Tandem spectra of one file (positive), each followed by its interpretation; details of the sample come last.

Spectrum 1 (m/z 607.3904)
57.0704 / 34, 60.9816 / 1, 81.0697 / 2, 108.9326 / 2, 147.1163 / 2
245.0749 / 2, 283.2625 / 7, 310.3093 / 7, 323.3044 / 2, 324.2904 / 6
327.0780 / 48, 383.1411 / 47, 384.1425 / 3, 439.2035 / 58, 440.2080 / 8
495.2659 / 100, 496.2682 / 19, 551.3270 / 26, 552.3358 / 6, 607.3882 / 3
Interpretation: C38H56O4P+; most likely C38H55O4P as [M+H]+. No structure assigned. Likely class: Organic phosphoric acids and derivatives. Observed at 249 s.
Peak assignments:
  57.0704 C4H9+
  327.0780 C18H16O4P+
  383.1411 C22H24O4P+
  439.2035 C26H32O4P+ (C12H24 lost)
  495.2659 C30H40O4P+ (C8H16 lost)
  551.3270 C34H48O4P+ (C4H8 lost)
  607.3882 precursor
Possible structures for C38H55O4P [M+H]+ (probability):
  CC(C)(C)c1ccc(OP(=O)(Oc2ccc(C(C)(C)C)cc2C(C)(C)C)Oc2ccc(C(C)(C)C)cc2C(C)(C)C)cc1 (in silico): 0.15
  (2-tert-butylphenyl) bis(2,4-ditert-butylphenyl) phosphate, CC(C)(C)c1ccc(OP(=O)(Oc2ccccc2C(C)(C)C)Oc2ccc(C(C)(C)C)cc2C(C)(C)C)c(C(C)(C)C)c1: 0.14
  something else: 0.71

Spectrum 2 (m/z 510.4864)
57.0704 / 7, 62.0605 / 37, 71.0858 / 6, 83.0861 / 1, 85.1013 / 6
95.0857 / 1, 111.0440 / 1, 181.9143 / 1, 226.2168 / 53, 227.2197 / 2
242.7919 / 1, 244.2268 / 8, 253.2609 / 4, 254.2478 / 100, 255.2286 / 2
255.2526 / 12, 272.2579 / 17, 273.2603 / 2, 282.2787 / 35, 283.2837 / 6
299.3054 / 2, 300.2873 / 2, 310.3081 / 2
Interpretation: C32H64NO3+; most likely C32H63NO3 as [M+H]+. No structure assigned. Observed at 256 s.
Peak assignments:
  57.0704 C4H9+
  62.0605 C2H8NO+
  71.0858 C5H11+
  85.1013 C6H13+
  226.2168 C14H28NO+
  244.2268 C14H30NO2+
  254.2478 C16H32NO+
  272.2579 C16H34NO2+
  282.2787 C18H36NO+
Possible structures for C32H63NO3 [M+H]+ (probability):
  2-(hexadecanoylamino)ethyl tetradecanoate, CCCCCCCCCCCCCCCC(=O)NCCOC(=O)CCCCCCCCCCCCC: 0.19
  CCCCCCCCCCCCCCCC(=O)OCCNC(=O)CCCCCCCCCCCCC (in silico): 0.08
  N-(2-hydroxyethyl)-N-tetradecanoylhexadecanamide, CCCCCCCCCCCCCCCC(=O)N(CCO)C(=O)CCCCCCCCCCCCC: 0.04
  something else: 0.69

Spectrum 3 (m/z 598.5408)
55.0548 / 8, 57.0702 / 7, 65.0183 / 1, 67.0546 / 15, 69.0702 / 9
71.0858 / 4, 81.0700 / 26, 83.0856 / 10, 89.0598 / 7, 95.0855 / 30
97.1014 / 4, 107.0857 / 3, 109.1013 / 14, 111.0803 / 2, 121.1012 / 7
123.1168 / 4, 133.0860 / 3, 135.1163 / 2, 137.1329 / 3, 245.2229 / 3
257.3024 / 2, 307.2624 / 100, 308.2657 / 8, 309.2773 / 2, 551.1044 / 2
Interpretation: C36H72NO5+; most likely C36H68O5 as [M+NH4]+. No structure assigned. Observed at 257 s.
Peak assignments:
  55.0548 C4H7+
  57.0702 C4H9+
  67.0546 C5H7+
  69.0702 C5H9+
  71.0858 C5H11+
  81.0700 C6H9+
  83.0856 C6H11+
  95.0855 C7H11+
  109.1013 C8H13+
  121.1012 C9H13+
  307.2624 C20H35O2+
Possible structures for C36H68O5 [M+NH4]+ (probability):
  CCCCCC=CCC=CCCCCCCCC(=O)OCCOCCOCCOCCCCCCCCCCCC (in silico): 0.14
  something else: 0.86

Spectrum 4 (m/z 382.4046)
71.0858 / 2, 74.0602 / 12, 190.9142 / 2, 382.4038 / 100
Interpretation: The ion is C25H52NO+. Observed at 265 s.
Peak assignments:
  71.0858 C5H11+
  74.0602 C3H8NO+
  382.4038 precursor
Possible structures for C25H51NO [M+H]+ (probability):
  N-docosylpropanamide, CCCCCCCCCCCCCCCCCCCCCCNC(=O)CC: 0.28
  N-docosyl-N-methylacetamide, CCCCCCCCCCCCCCCCCCCCCCN(C)C(C)=O: 0.11
  4,4-dimethyl-N-octadecylpentanamide, CCCCCCCCCCCCCCCCCCNC(=O)CCC(C)(C)C: 0.04
  something else: 0.57

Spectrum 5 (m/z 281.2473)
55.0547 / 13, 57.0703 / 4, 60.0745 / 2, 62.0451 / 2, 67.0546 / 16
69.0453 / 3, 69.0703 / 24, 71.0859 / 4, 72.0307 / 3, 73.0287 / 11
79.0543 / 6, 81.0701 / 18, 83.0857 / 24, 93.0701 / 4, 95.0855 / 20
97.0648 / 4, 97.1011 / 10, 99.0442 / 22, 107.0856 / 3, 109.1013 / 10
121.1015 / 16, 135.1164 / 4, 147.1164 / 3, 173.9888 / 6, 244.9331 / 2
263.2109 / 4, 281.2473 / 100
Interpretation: The ion is C18H33O2+. Likely class: Fatty Acyls. Observed at 266 s.
Peak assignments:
  55.0547 C4H7+
  57.0703 C4H9+
  67.0546 C5H7+
  69.0703 C5H9+
  71.0859 C5H11+
  73.0287 C3H5O2+
  79.0543 C6H7+
  81.0701 C6H9+
  83.0857 C6H11+ (C12H22O2 lost)
  93.0701 C7H9+ (C11H24O2 lost)
  95.0855 C7H11+ (C11H22O2 lost)
  97.0648 C6H9O+ (C12H24O lost)
  97.1011 C7H13+ (C11H20O2 lost)
  99.0442 C5H7O2+ (C13H26 lost)
  107.0856 C8H11+ (C10H22O2 lost)
  109.1013 C8H13+ (C10H20O2 lost)
  121.1015 C9H13+ (C9H20O2 lost)
  135.1164 C10H15+ (C8H18O2 lost)
  147.1164 C11H15+ (C7H18O2 lost)
  281.2473 precursor

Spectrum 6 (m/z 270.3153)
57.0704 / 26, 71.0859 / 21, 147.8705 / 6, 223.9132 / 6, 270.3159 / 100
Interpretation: The ion is C18H40N+. Likely class: Organonitrogen compounds. Observed at 267 s.
Peak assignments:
  57.0704 C4H9+
  71.0859 C5H11+ (C13H29N lost)
  270.3159 precursor

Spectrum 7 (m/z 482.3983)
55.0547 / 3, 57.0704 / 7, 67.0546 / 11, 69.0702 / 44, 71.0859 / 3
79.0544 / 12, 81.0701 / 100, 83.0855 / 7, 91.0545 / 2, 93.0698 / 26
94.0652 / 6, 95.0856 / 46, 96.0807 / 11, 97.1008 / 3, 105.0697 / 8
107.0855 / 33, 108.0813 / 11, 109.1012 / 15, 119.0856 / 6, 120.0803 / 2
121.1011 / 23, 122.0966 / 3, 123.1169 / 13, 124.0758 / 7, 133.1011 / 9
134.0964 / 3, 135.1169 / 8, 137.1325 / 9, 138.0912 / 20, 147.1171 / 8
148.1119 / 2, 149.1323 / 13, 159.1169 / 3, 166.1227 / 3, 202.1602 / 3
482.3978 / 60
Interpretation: Precursor ion composition C32H52NO2+; no structure assigned. Observed at 269 s.
Peak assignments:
  57.0704 C4H9+
  67.0546 C5H7+
  69.0702 C5H9+
  79.0544 C6H7+
  81.0701 C6H9+
  83.0855 C6H11+
  93.0698 C7H9+
  94.0652 C6H8N+
  95.0856 C7H11+
  96.0807 C6H10N+
  105.0697 C8H9+
  107.0855 C8H11+
  108.0813 C7H10N+
  109.1012 C8H13+
  119.0856 C9H11+
  121.1011 C9H13+
  123.1169 C9H15+
  124.0758 C7H10NO+
  133.1011 C10H13+
  135.1169 C10H15+
  137.1325 C10H17+
  138.0912 C8H12NO+
  147.1171 C11H15+
  149.1323 C11H17+
  482.3978 precursor

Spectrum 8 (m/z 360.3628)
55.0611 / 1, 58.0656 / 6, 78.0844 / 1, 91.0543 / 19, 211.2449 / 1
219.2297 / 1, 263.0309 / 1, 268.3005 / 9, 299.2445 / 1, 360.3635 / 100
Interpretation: Cetalkonium, CCCCCCCCCCCCCCCC[N+](C)(C)Cc1ccccc1 or a close isomer (C25H46N, [M]+). Observed at 275 s.
Peak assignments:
  58.0656 C3H8N+
  91.0543 C7H7+
  268.3005 C18H38N+ (C7H8 lost)
  360.3635 precursor
Possible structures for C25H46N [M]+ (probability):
  Cetalkonium, CCCCCCCCCCCCCCCC[N+](C)(C)Cc1ccccc1: 0.48
  something else: 0.52

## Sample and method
Acquired on: Q Exactive
Run type: blank
Dataset: ABX 3D Mouse Plates 22-28
Keywords: 3DMouse
